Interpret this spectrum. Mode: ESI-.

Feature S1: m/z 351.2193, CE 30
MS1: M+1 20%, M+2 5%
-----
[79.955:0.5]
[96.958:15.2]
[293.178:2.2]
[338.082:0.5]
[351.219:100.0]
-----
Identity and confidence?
Composition C17H35O5S-; not identified further. This ion alone may not settle the call. (p = 0.91). Retention 65 s.
Assigned peaks: 96.958: HO4S-; 351.219: C17H35O5S- (precursor)

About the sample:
Source: Homo sapiens
Mass spectrometer: Thermo Q Exactive Plus Orbitrap
Study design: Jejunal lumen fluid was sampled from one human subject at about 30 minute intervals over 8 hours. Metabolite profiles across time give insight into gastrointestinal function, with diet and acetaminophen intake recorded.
Method: HILIC, negative mode
Time: time point 1
Material: jejunum lumen supernatant
Sample metadata: factor: Time point 1
Dataset: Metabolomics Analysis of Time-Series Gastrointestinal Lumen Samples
